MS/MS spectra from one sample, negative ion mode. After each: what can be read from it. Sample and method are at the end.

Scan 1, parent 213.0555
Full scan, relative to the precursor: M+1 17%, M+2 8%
59.014:2[C2H3O2- (C11H6O lost)] 75.008:2[C2H3O3- (C11H6 lost)] 92.027:7[C6H4O-•] 93.034:26[C6H5O- (C7H4O2 lost)] 94.928:2 103.967:2 118.924:9 131.842:2 169.065:3[C12H9O- (CO2 lost)] 213.055:100[C13H9O3- (precursor)]
Annotation: C13H9O3-; most likely C13H10O3 as [M-H]-. No structure assigned. Confidence 0.96. It comes off at 1.4 min. Collision energy 35.
Ranked candidates for C13H10O3 [M-H]-: 4,4'-Dihydroxybenzophenone, O=C(c1ccc(O)cc1)c1ccc(O)cc1: 0.16 | Diphenyl carbonate, O=C(Oc1ccccc1)Oc1ccccc1: 0.05 | Phenyl salicylate, O=C(Oc1ccccc1)c1ccccc1O: 0.05 | Phenylparaben, O=C(Oc1ccccc1)c1ccc(O)cc1: 0.04 | none of these: 0.70

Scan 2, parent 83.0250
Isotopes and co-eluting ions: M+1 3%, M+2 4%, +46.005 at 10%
68.001:23[C2N2O-•] 71.997:1 73.020:1 83.025:100[C3H3N2O- (precursor)]
Annotation: C3H3N2O-; most likely C3H4N2O as [M-H]-. No structure assigned. Confidence 0.95. It comes off at 1.9 min. Collision energy 35.
Ranked candidates for C3H4N2O [M-H]-: 1,3-Dihydroimidazol-2-one, O=c1[nH]cc[nH]1: 0.16 | none of these: 0.84

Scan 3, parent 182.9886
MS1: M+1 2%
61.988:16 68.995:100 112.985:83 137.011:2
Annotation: Not annotated. It comes off at 2.1 min. Collision energy 35.

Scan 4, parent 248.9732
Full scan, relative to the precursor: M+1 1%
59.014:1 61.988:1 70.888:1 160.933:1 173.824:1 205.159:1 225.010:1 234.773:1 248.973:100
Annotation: Not annotated. It comes off at 2.4 min. Collision energy 35.

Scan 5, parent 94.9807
50.003:3 59.967:4 67.030:17 68.014:2 76.970:100[CHO2S- (H2O lost)] 79.957:16 94.980:68[CH3O3S- (precursor)]
Annotation: The ion is CH3O3S-. Possibly formed in the source. Confidence 0.94. It comes off at 3.0 min. Collision energy 35.

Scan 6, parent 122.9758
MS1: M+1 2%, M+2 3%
59.014:3 64.006:2 64.970:3 79.957:100 94.981:25[CH3O3S- (CO lost)] 122.975:27[C2H3O4S- (precursor)]
Annotation: C2H3O4S-; most likely C2H4O4S as [M-H]-. No structure assigned. Likely class: Organic sulfonic acids and derivatives. Confidence 1.00. It comes off at 3.4 min. Collision energy 35.
Ranked candidates for C2H4O4S [M-H]-: Sulfoacetaldehyde, O=CCS(=O)(=O)O: 0.48 | oxirane-2-sulfonic acid, O=S(=O)(O)C1CO1: 0.04 | none of these: 0.48

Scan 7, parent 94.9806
50.003:2 59.967:4 67.030:14 68.014:2 76.970:100[CHO2S- (H2O lost)] 79.957:53 94.980:94[CH3O3S- (precursor)]
Annotation: The ion is CH3O3S-. Possibly formed in the source. Confidence 0.94. It comes off at 3.8 min. Collision energy 35.

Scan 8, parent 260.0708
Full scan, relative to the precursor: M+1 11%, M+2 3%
79.957:65 80.965:10[HO3S- (C9H13N3O lost)] 106.123:2 106.981:5[C2H3O3S- (C7H11N3O lost)] 156.815:3 215.036:56[C7H9N3O3S-•] 221.842:4 241.945:2 260.070:100[C9H14N3O4S- (precursor)]
Annotation: C9H14N3O4S-; most likely C9H15N3O4S as [M-H]-. No structure assigned. Confidence 0.98. It comes off at 5.1 min. Collision energy 35.

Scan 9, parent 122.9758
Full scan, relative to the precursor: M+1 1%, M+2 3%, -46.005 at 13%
59.014:5[C2H3O2- (O2S lost)] 64.970:2 79.957:100 94.980:23[CH3O3S- (CO lost)] 95.013:3 95.025:2 122.975:25[C2H3O4S- (precursor)]
Annotation: The ion is C2H3O4S-. Confidence 1.00. It comes off at 5.1 min. Collision energy 35.

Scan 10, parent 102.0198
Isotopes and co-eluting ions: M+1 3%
58.029:39[C2H4NO- (CO2 lost)] 59.014:100[C2H3O2- (HNCO lost)] 61.018:5 74.024:28[C2H4NO2- (CO lost)] 84.971:4 97.056:5 102.019:58[C3H4NO3- (precursor)]
Annotation: C3H4NO3-; most likely C3H5NO3 as [M-H]-. No structure assigned. Confidence 0.97. It comes off at 5.5 min. Collision energy 35.
Ranked candidates for C3H5NO3 [M-H]-: N-formyl-N-hydroxyacetamide, CC(=O)N(O)C=O: 0.15 | N-formylglycine, O=CNCC(=O)O: 0.09 | 3-hydroxy-2-oxopropanamide, NC(=O)C(=O)CO (in silico): 0.03 | none of these: 0.73

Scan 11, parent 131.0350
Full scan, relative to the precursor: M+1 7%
57.034:6 59.014:12[C2H3O2- acetate or sugar cross-ring ion] 69.034:13[C4H5O- (CH2O3 lost)] 71.028:2 76.970:2 85.029:5 85.066:4 87.045:100[C4H7O2- (CO2 lost)] 113.024:7[C5H5O3- (H2O lost)] 131.035:26[C5H7O4- (precursor)]
Annotation: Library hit: Glutaric acid; C5H8O4; [M-H]-; O=C(O)CCCC(=O)O. It comes off at 5.6 min. Collision energy 35.

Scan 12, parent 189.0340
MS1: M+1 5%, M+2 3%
59.014:8[C2H3O2- (C4H6N2OS lost)] 70.030:12[C3H4NO- (C3H5NO2S lost)] 74.024:100[C2H4NO2- (C4H5NOS lost)] 76.970:5[CHO2S- (C5H8N2O lost)] 89.024:6[C3H5O3- (C3H4N2S lost)] 99.056:36[C4H7N2O- (C2H2O2S lost)] 111.056:43[C5H7N2O- (CH2O2S lost)] 143.046:58[C5H7N2O3- (CH2S lost)] 155.046:65[C6H7N2O3- (H2S lost)] 189.033:7[C6H9N2O3S- (precursor)]
Annotation: C6H9N2O3S-; most likely C6H10N2O3S as [M-H]-. No structure assigned. Confidence 0.98. It comes off at 5.8 min. Collision energy 35.
Ranked candidates for C6H10N2O3S [M-H]-: 2-[[(4R)-1,3-thiazolidine-4-carbonyl]amino]acetic acid, O=C(O)CNC(=O)C1CSCN1 (in silico): 0.23 | none of these: 0.77

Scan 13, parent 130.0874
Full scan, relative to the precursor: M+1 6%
55.899:2 58.030:4[C2H4NO- (C4H8O lost)] 84.082:2[C5H10N- (CH2O2 lost)] 85.885:2 86.061:2[C4H8NO- (C2H4O lost)] 88.040:17[C3H6NO2- (C3H6 lost)] 100.004:2 112.040:3 130.087:100[C6H12NO2- (precursor)]
Annotation: The ion is C6H12NO2-. Likely class: Carboxylic acids and derivatives. Confidence 1.00. It comes off at 6.1 min. Collision energy 35.

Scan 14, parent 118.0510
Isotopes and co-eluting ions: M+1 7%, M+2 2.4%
73.029:2 74.024:100[C2H4NO2- (C2H4O lost)] 100.926:6 118.051:15[C4H8NO3- (precursor)]
Annotation: The ion is C4H8NO3-. Confidence 1.00. It comes off at 7.9 min. Collision energy 35.

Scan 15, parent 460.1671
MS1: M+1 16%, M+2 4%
74.024:18[C2H4NO2-] 89.024:3 118.051:100[C4H8NO3-] 179.056:2 341.108:13[C12H21O11- (C4H9NO3 lost)]
Annotation: Best ion formula, uncertain: C16H30NO14-. Confidence 0.57. It comes off at 7.9 min. Collision energy 35.

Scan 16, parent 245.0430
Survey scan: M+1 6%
78.959:100[O3P- (C6H14O5 lost)] 96.970:10[H2O4P- (C6H12O4 lost)] 152.996:79[C3H6O5P- (C3H8O3 lost)] 171.006:35[C3H8O6P- (C3H6O2 lost)] 226.950:3 245.043:63[C6H14O8P- (precursor)]
Annotation: The ion is C6H14O8P-. Confidence 1.00. It comes off at 8.0 min. Collision energy 35.

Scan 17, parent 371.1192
71.014:27[C3H3O2-] 85.029:63[C4H5O2-] 89.024:40[C3H5O3-] 101.024:17[C4H5O3-] 113.024:100[C5H5O3-] 131.035:43[C5H7O4-] 179.056:21[C6H11O6- (C7H12O6 lost)] 274.880:25 292.891:14 352.857:29
Annotation: The ion is C13H23O12-. Confidence 0.99. It comes off at 8.0 min. Collision energy 35.

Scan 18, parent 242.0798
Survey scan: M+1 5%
78.959:100[O3P- (C7H17NO3 lost)] 96.969:2 152.995:13[C3H6O5P- (C4H11NO lost)] 168.042:36[C4H11NO4P- (C3H6O2 lost)] 171.006:3 242.079:39[C7H17NO6P- (precursor)]
Annotation: The ion is C7H17NO6P-. Likely class: Organic phosphoric acids and derivatives. Confidence 1.00. It comes off at 8.2 min. Collision energy 35.

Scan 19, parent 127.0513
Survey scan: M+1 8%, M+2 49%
59.014:68[C2H3O2- (C3H4N2 lost)] 82.030:9[C4H4NO- (CH3NO lost)] 83.050:30 84.008:7[C3H2NO2- (C2H5N lost)] 86.024:8[C3H4NO2- (C2H3N lost)] 109.041:15[C5H5N2O- (H2O lost)] 127.051:100[C5H7N2O2- (precursor)]
Annotation: The ion is C5H7N2O2-. Confidence 1.00. It comes off at 8.2 min. Collision energy 35.

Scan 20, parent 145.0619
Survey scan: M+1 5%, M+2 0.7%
58.030:16[C2H4NO- (C3H5NO2 lost)] 74.025:21[C2H4NO2- (C3H5NO lost)] 82.030:6[C4H4NO- (CH5NO2 lost)] 84.045:25[C4H6NO- (CH3NO2 lost)] 86.025:5[C3H4NO2- (C2H5NO lost)] 101.072:13[C4H9N2O- (CO2 lost)] 109.041:28[C5H5N2O- (2 H2O lost)] 127.051:100[C5H7N2O2- (H2O lost)] 128.035:30[C5H6NO3- (NH3 lost)] 145.062:61[C5H9N2O3- (precursor)]
Annotation: Putatively Glutamine (C5H10N2O3, [M-H]-): N=C(O)CCC(N)C(=O)O Alternative with the same formula: Ala-gly (CC(N)C(=O)NCC(=O)O). It comes off at 8.2 min. Collision energy 35.

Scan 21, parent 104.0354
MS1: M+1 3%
74.024:100[C2H4NO2- (CH2O lost)] 104.035:27[C3H6NO3- (precursor)]
Annotation: C3H6NO3-; most likely C3H7NO3 as [M-H]-. No structure assigned. Confidence 0.98. It comes off at 8.3 min. Collision energy 35.
Ranked candidates for C3H7NO3 [M-H]-: SERINE, NC(CO)C(=O)O: 0.48 | 2,3-dihydroxypropanamide, NC(=O)C(O)CO: 0.05 | none of these: 0.47

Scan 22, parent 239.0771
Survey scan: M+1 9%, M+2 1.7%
59.013:100[C2H3O2- (C6H12O6 lost)] 71.013:5[C3H3O2- (C5H12O6 lost)] 85.029:4[C4H5O2- (C4H10O6 lost)] 87.008:22[C3H3O3- (C5H12O5 lost)] 99.008:6[C4H3O3- (C4H12O5 lost)] 117.019:6[C4H5O4- (C4H10O4 lost)] 125.024:4[C6H5O3- (C2H10O5 lost)] 141.019:3 161.045:22[C6H9O5- (C2H6O3 lost)] 179.055:90[C6H11O6- (C2H4O2 lost)]
Annotation: The ion is C8H15O8-. Confidence 1.00. It comes off at 8.3 min. Collision energy 35.

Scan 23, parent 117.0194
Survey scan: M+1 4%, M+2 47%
55.019:2 59.014:8[C2H3O2- (C2H2O2 lost)] 73.029:100[C3H5O2- (CO2 lost)] 75.008:5[C2H3O3- (C2H2O lost)] 99.008:9[C4H3O3- (H2O lost)] 99.925:19 117.019:24[C4H5O4- (precursor)]
Annotation: The ion is C4H5O4-. Confidence 1.00. It comes off at 8.3 min. Collision energy 35.

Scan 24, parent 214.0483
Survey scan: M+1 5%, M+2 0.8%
78.959:100[O3P- (C5H13NO3 lost)] 140.012:53[C2H7NO4P- (C3H6O2 lost)] 152.996:13[C3H6O5P- (C2H7NO lost)] 214.048:32[C5H13NO6P- (precursor)]
Annotation: The ion is C5H13NO6P-. Likely class: Glycerophospholipids. Confidence 1.00. It comes off at 8.4 min. Collision energy 35.

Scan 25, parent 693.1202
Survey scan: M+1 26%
96.969:14[H2O4P-] 134.047:6[C5H4N5-] 150.980:3 211.001:3 346.055:100
Annotation: The ion is C20H27N10O14P2-. Confidence 0.99. It comes off at 8.5 min. Collision energy 35.

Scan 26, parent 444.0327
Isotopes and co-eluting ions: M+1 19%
78.959:54[O3P-] 96.969:20[H2O4P-] 134.047:13[C5H4N5-] 150.980:3 194.937:3 211.001:4[C5H8O7P-] 308.969:3 346.055:100[C10H13N5O7P- (H3PO4 lost)]
Annotation: Best ion formula, uncertain: C10H16N5O11P2-. Confidence 0.79. It comes off at 8.6 min. Collision energy 35.

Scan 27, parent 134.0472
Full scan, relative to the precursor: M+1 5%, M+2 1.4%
65.014:3[C3HN2- (C2H3N3 lost)] 68.025:1 92.025:10[C4H2N3- (CH2N2 lost)] 107.036:35[C4H3N4- (HCN lost)] 116.007:1 134.047:100[C5H4N5- (precursor)]
Annotation: The ion is C5H4N5-. Confidence 1.00. It comes off at 8.7 min. Collision energy 35.

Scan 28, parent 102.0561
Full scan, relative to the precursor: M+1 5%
52.027:1 58.030:6[C2H4NO- (C2H4O lost)] 59.014:31[C2H3O2- (C2H5N lost)] 69.062:1 74.024:4[C2H4NO2- (C2H4 lost)] 102.056:100[C4H8NO2- (precursor)]
Annotation: The ion is C4H8NO2-. Likely class: Carboxylic acids and derivatives. Possibly formed in the source. Confidence 1.00. It comes off at 8.7 min. Collision energy 35.

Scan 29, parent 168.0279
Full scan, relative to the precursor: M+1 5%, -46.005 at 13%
54.035:2 72.009:5[C2H2NO2- (C3H5NaO2 lost)] 78.959:3 98.025:3 100.040:100[C4H6NO2- (CHNaO2 lost)] 140.033:20[C4H7NNaO3- (CO lost)] 141.020:3 142.048:6 153.007:4 168.027:92[C5H7NNaO4- (precursor)]
Annotation: The ion is C5H7NNaO4-. This ion alone may not settle the call. Confidence 0.97. It comes off at 8.7 min. Collision energy 35.

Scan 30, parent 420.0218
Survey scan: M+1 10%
78.959:55[O3P-] 96.969:33[H2O4P-] 138.980:6[C2H4O5P-] 150.980:3 211.001:3 279.038:2 322.044:100[C9H13N3O8P- (H3PO4 lost)]
Annotation: Ion C9H16N3O12P2-; neutral C9H17N3O12P2, RDBE 4; structure open. It comes off at 8.9 min. Collision energy 35.

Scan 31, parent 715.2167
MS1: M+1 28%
89.024:3 101.024:3 129.019:6[C5H5O4-] 159.030:3 357.103:100[C12H21O12-]
Annotation: The ion is C24H43O24-. Confidence 0.92. It comes off at 9.1 min. Collision energy 35.

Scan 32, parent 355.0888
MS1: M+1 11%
71.014:26[C3H3O2-] 75.008:36[C2H3O3-] 85.029:55[C4H5O2-] 87.008:22[C3H3O3-] 99.008:37[C4H3O3-] 113.024:100[C5H5O3-] 129.019:48[C5H5O4-] 159.029:20[C6H7O5- (C6H12O7 lost)] 195.050:95[C6H11O7- (C6H8O5 lost)] 355.087:39[C12H19O12- (precursor)]
Annotation: The ion is C12H19O12-. Confidence 0.97. It comes off at 9.1 min. Collision energy 35.

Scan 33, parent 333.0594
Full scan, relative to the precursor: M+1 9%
78.959:57[O3P-] 96.969:15[H2O4P-] 152.995:91[C3H6O5P- (C6H12O6 lost)] 171.006:12[C3H8O6P- (C6H10O5 lost)] 241.011:46[C6H10O8P- (C3H8O3 lost)] 259.022:2 333.059:100[C9H18O11P- (precursor)]
Annotation: C9H18O11P-; most likely C9H19O11P as [M-H]-. No structure assigned. Likely class: Glycerophospholipids. Confidence 1.00. It comes off at 9.1 min. Collision energy 35.
Ranked candidates for C9H19O11P [M-H]-: Glycerylphosphoinositol, O=P(O)(OCC(O)CO)OC1C(O)C(O)C(O)C(O)C1O: 0.49 | O=P(O)(OCC(O)CO)OC1OC(CO)C(O)C(O)C1O: 0.07 | O=P(O)(OC(CO)CO)OC1C(O)C(O)C(O)C(O)C1O (in silico): 0.03 | none of these: 0.41

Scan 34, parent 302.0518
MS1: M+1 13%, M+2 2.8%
78.959:3 110.024:100[C5H4NO2- (C6H8O7 lost)] 111.008:3 128.035:17[C5H6NO3- (C6H6O6 lost)] 152.072:3 196.061:3 240.051:13[C10H10NO6- (CH2O3 lost)] 284.041:2
Annotation: C11H12NO9-; most likely C11H13NO9 as [M-H]-. No structure assigned. Likely class: Carboxylic acids and derivatives. Confidence 0.98. It comes off at 9.2 min. Collision energy 35.
Ranked candidates for C11H13NO9 [M-H]-: O=C(O)CCC(C(=O)O)N1C(=O)CC(O)(CC(=O)O)C1=O: 0.12 | O=C(O)C=C(CC(=O)NC(CCC(=O)O)C(=O)O)C(=O)O (in silico): 0.11 | none of these: 0.77

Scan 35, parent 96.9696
78.959:100[O3P- (H2O lost)] 79.957:3 96.969:8[H2O4P- (precursor)]
Annotation: The ion is H2O4P-. Possibly formed in the source. Confidence 0.95. It comes off at 9.3 min. Collision energy 35.

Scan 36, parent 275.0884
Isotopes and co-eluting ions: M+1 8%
78.959:16 102.056:35[C4H8NO2- (C6H7NO5 lost)] 127.051:9[C5H7N2O2- (C5H8O5 lost)] 128.035:100[C5H6NO3- (C5H9NO4 lost)] 146.046:69[C5H8NO4- (C5H7NO3 lost)] 169.098:4 239.067:7[C10H11N2O5- (2 H2O lost)] 256.895:8 257.077:5[C10H13N2O6- (H2O lost)] 275.088:10[C10H15N2O7- (precursor)]
Annotation: The ion is C10H15N2O7-. Likely class: Carboxylic acids and derivatives. Confidence 1.00. It comes off at 9.3 min. Collision energy 35.

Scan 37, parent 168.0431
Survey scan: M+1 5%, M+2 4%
78.959:100[O3P- (C4H11NO lost)] 168.043:2[C4H11NO4P- (precursor)]
Annotation: C4H11NO4P-; most likely C4H12NO4P as [M-H]-. No structure assigned. Confidence 0.94. It comes off at 9.4 min. Collision energy 35.
Ranked candidates for C4H12NO4P [M-H]-: Demanyl phosphate, CN(C)CCOP(=O)(O)O: 0.16 | none of these: 0.84

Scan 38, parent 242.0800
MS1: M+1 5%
59.014:100[C2H3O2- (C5H14NO4P lost)] 78.959:78[O3P- (C7H17NO3 lost)] 122.985:3 168.042:37[C4H11NO4P- (C3H6O2 lost)] 225.149:3
Annotation: The ion is C7H17NO6P-. Confidence 0.95. It comes off at 9.4 min. Collision energy 35.

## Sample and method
Sample origin: Homo sapiens
Instrument: Thermo Orbitrap Fusion Lumos Tribrid
Material: pre-infusion CD19 CAR-T cells
Clinical group: leukemia
Method: HILIC negative mode
Sample: outcome: Long term responders; sample source: CAR-T cells
Title: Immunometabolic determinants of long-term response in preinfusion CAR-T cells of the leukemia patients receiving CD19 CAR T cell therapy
